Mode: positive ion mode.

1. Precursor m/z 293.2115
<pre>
55.055[29] C4H7+
67.055[39] C5H7+
79.055[45] C6H7+
81.071[56] C6H9+
91.055[28] C7H7+
93.071[47] C7H9+
95.086[29] C7H11+
105.070[37] C8H9+
107.050[39] C7H7O+
107.086[53] C8H11+
119.086[31] C9H11+
149.096[39] C10H13O+
275.201[100] C18H27O2+ (loss of H2O)
293.211[94] C18H29O3+ (precursor)
</pre>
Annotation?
Ion formula C18H29O3+; adduct and structure open. tR 4.7 min.

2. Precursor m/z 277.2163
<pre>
67.055[26] C5H7+
79.055[36] C6H7+
81.071[31] C6H9+
91.055[16] C7H7+
93.071[66] C7H9+
95.086[31] C7H11+
105.070[14] C8H9+
107.086[39] C8H11+
111.081[15] C7H11O+
121.101[34] C9H13+
133.101[17] C10H13+
135.117[32] C10H15+
149.133[21] C11H17+
277.216[100] C18H29O2+ (precursor)
</pre>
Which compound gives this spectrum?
Ion formula C18H29O2+; adduct and structure open. tR 4.7 min.

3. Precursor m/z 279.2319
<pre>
67.055[91] C5H7+
69.071[7] C5H9+
79.055[7] C6H7+
81.071[100] C6H9+
93.070[9] C7H9+
95.086[93] C7H11+
107.086[10] C8H11+
109.102[29] C8H13+
121.102[7] C9H13+
123.117[19] C9H15+
135.117[8] C10H15+
137.133[13] C10H17+
173.133[7]
279.232[26] C18H31O2+ (precursor)
</pre>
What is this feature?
Ion formula C18H31O2+; adduct and structure open. Class: Fatty Acyls. tR 4.7 min.

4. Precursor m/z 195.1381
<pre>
67.055[64] C5H7+
79.055[32] C6H7+
81.071[100] C6H9+
83.050[17] C5H7O+
91.055[22] C7H7+
93.071[70] C7H9+
95.086[36] C7H11+
107.086[32] C8H11+ (loss of C4H8O2)
133.102[22] C10H13+ (loss of C2H6O2)
135.117[36] C10H15+ (loss of C2H4O2)
149.133[32] C11H17+ (loss of CH2O2)
159.117[27] C12H15+ (loss of 2 H2O)
163.039[22]
195.138[30] C12H19O2+ (precursor)
</pre>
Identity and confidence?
Ion formula C12H19O2+; adduct and structure open. tR 4.7 min.

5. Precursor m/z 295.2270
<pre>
67.055[34] C5H7+
71.087[47] C5H11+
79.055[32] C6H7+
81.071[39] C6H9+
91.055[19] C7H7+
93.071[50] C7H9+
95.086[29] C7H11+
99.081[35] C6H11O+
107.086[30] C8H11+
121.102[31] C9H13+
135.117[36] C10H15+
151.112[19] C10H15O+
179.144[100] C12H19O+
277.217[65] C18H29O2+ (loss of H2O)
</pre>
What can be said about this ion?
Ion formula C18H31O3+; adduct and structure open. Class: Fatty Acyls. tR 4.7 min.

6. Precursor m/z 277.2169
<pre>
67.055[50] C5H7+
71.087[47] C5H11+
79.055[54] C6H7+
81.071[61] C6H9+
91.055[25] C7H7+
93.071[100] C7H9+
95.086[50] C7H11+
99.081[31] C6H11O+
107.086[59] C8H11+
121.102[51] C9H13+
135.117[64] C10H15+
149.133[21] C11H17+
179.144[56] C12H19O+ (loss of C6H10O)
277.217[94] C18H29O2+ (precursor)
</pre>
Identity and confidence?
Ion formula C18H29O2+; adduct and structure open. tR 4.7 min.

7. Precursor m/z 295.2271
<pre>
67.055[44] C5H7+
71.087[60] C5H11+
79.055[28] C6H7+
81.071[48] C6H9+
91.055[26] C7H7+
93.071[50] C7H9+
95.086[40] C7H11+
99.081[48] C6H11O+
107.086[28] C8H11+
135.117[31] C10H15+
151.112[29] C10H15O+
161.133[26] C12H17+
179.143[42] C12H19O+
277.217[100] C18H29O2+ (loss of H2O)
</pre>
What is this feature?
Ion formula C18H31O3+; adduct and structure open. Class: Fatty Acyls. tR 4.8 min.

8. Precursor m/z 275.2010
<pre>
69.071[9] C5H9+
95.086[8] C7H11+
105.070[8] C8H9+
111.081[25] C7H11O+
119.086[8] C9H11+
123.081[12] C8H11O+
133.101[9] C10H13+
135.081[21] C9H11O+
159.117[7] C12H15+
171.117[11] C13H15+
181.123[15] C11H17O2+ (loss of C7H10)
191.143[100] C13H19O+ (loss of C5H8O)
257.190[8] C18H25O+ (loss of H2O)
275.201[50] C18H27O2+ (precursor)
</pre>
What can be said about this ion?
Ion formula C18H27O2+; adduct and structure open. tR 4.8 min.

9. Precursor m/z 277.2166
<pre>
67.055[24] C5H7+
69.071[13] C5H9+
79.055[42] C6H7+
81.071[34] C6H9+
91.055[17] C7H7+
93.071[74] C7H9+
95.086[23] C7H11+
107.086[38] C8H11+
119.086[13] C9H11+
121.102[28] C9H13+
135.117[31] C10H15+
147.117[15] C11H15+
149.133[16] C11H17+
277.217[100] C18H29O2+ (precursor)
</pre>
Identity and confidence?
Ion formula C18H29O2+; adduct and structure open. tR 4.8 min.

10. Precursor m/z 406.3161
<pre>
67.055[100] C5H7+
81.071[57] C6H9+
83.086[24] C6H11+
93.070[32] C7H9+
95.086[76] C7H11+
109.102[78] C8H13+
121.101[24] C9H13+
133.101[24] C10H13+
212.118[23]
229.144[53]
245.226[54]
263.237[75]
337.274[24]
355.284[21]
</pre>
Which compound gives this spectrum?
Ion C21H44NO6+, likely [M+NH4]+ of C21H40O6; structure open. tR 4.8 min.

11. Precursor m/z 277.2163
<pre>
67.055[64] C5H7+
69.071[47] C5H9+
79.055[50] C6H7+
81.034[67] C5H5O+
81.071[60] C6H9+
93.071[71] C7H9+
95.050[46] C6H7O+
95.086[30] C7H11+
105.070[29] C8H9+
107.086[45] C8H11+
121.101[26] C9H13+
133.101[27] C10H13+
151.112[53] C10H15O+
277.216[100] C18H29O2+ (precursor)
</pre>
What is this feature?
Ion formula C18H29O2+; adduct and structure open. tR 4.8 min.

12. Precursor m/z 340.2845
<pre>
67.055[11] C5H7+
79.055[9] C6H7+
81.034[10] C5H5O+
81.071[10] C6H9+
93.070[8] C7H9+
95.050[11] C6H7O+
107.086[8] C8H11+
151.112[21] C10H15O+
277.216[100] C18H29O2+ (loss of C2H9NO)
295.227[36] C18H31O3+ (loss of C2H7N)
</pre>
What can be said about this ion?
Ion C20H38NO3+, likely [M+NH4]+ of C20H34O3; structure open. tR 4.8 min.

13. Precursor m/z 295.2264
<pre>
67.055[37] C5H7+
69.071[35] C5H9+
79.055[25] C6H7+
81.034[53] C5H5O+
81.071[37] C6H9+
93.071[39] C7H9+
95.050[34] C6H7O+
95.086[19] C7H11+
105.070[17] C8H9+
107.086[28] C8H11+
109.102[15] C8H13+
133.101[18] C10H13+
151.112[58] C10H15O+
277.216[100] C18H29O2+ (loss of H2O)
</pre>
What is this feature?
Ion formula C18H31O3+; adduct and structure open. Class: Fatty Acyls. tR 4.8 min.

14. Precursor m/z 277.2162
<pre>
67.055[34] C5H7+
69.071[48] C5H9+
79.055[38] C6H7+
81.034[65] C5H5O+
81.071[61] C6H9+
91.055[23] C7H7+
93.071[54] C7H9+
95.050[46] C6H7O+
95.086[27] C7H11+
105.071[24] C8H9+
107.086[27] C8H11+
133.101[30] C10H13+
151.112[44] C10H15O+
277.217[100] C18H29O2+ (precursor)
</pre>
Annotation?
Ion formula C18H29O2+; adduct and structure open. tR 4.8 min.

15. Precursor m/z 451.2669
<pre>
138.029[36]
139.036[8] C5H8NaO3+
156.855[5]
189.109[4]
195.063[6] C8H12NaO4+
198.051[18]
211.058[77] C8H12NaO5+
225.074[9] C9H14NaO5+
267.120[20]
322.176[100]
363.179[39] C18H28NaO6+ (loss of C5H12O)
451.266[31] C23H40NaO7+ (precursor)
</pre>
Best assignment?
Ion formula C23H40NaO7+; adduct and structure open. This ion alone may not settle the call. tR 4.9 min.

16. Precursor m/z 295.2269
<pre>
67.055[42] C5H7+
69.071[38] C5H9+
79.055[29] C6H7+
81.034[47] C5H5O+
81.071[43] C6H9+
93.071[36] C7H9+
95.050[36] C6H7O+
95.086[23] C7H11+
105.070[19] C8H9+
107.086[27] C8H11+
109.102[20] C8H13+
133.101[21] C10H13+
151.112[48] C10H15O+
277.217[100] C18H29O2+ (loss of H2O)
</pre>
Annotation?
Ion formula C18H31O3+; adduct and structure open. Class: Fatty Acyls. tR 4.9 min.

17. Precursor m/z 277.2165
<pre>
67.055[37] C5H7+
69.071[37] C5H9+
79.055[55] C6H7+
81.034[26] C5H5O+
81.071[47] C6H9+
91.055[22] C7H7+
93.071[87] C7H9+
95.050[25] C6H7O+
95.086[28] C7H11+
105.070[30] C8H9+
107.086[53] C8H11+
121.102[35] C9H13+
135.117[34] C10H15+
277.216[100] C18H29O2+ (precursor)
</pre>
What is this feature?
Ion formula C18H29O2+; adduct and structure open. tR 4.9 min.

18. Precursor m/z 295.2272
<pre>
67.055[33] C5H7+
69.071[33] C5H9+
79.055[25] C6H7+
81.034[41] C5H5O+
81.071[31] C6H9+
93.071[38] C7H9+
95.050[35] C6H7O+
105.070[15] C8H9+
107.086[23] C8H11+
133.101[16] C10H13+
147.117[14] C11H15+
151.112[47] C10H15O+
161.133[19] C12H17+
277.216[100] C18H29O2+ (loss of H2O)
</pre>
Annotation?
Ion formula C18H31O3+; adduct and structure open. Class: Fatty Acyls. tR 4.9 min.

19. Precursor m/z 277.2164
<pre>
67.055[17] C5H7+
69.071[16] C5H9+
79.055[29] C6H7+
81.071[39] C6H9+
93.071[39] C7H9+
95.086[12] C7H11+
105.070[11] C8H9+
107.086[20] C8H11+
111.045[13] C6H7O2+
121.102[15] C9H13+
135.117[18] C10H15+
137.060[100] C8H9O2+
149.133[11] C11H17+
277.217[55] C18H29O2+ (precursor)
</pre>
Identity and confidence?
Ion formula C18H29O2+; adduct and structure open. Class: Fatty Acyls. tR 4.9 min.

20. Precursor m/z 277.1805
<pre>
67.055[10] C5H7+
69.071[10] C5H9+
79.055[14] C6H7+
81.071[27] C6H9+
93.071[22] C7H9+
95.086[10] C7H11+
107.086[11] C8H11+
109.065[11] C7H9O+
111.045[11] C6H7O2+
121.102[10] C9H13+
133.102[7] C10H13+
135.117[12] C10H15+
137.060[100] C8H9O2+
277.181[10] C17H25O3+ (precursor)
</pre>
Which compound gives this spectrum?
Ion formula C17H25O3+; adduct and structure open. tR 4.9 min.

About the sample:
Species: Solanum melongena
MS platform: Q Exactive
Study design: A toy ecometabolomics dataset of leaf extracts from many tropical plant species, each species sampled once or twice. It was built for a workshop on synthesising plant metabolomics with biodiversity and ecology. There is no treatment contrast.
Material: leaves
Extract: ethyl acetate (100%)
Method: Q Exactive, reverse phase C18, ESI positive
Data set: sdiv ecometabolomics toydataset
Keywords: ecometabolomics
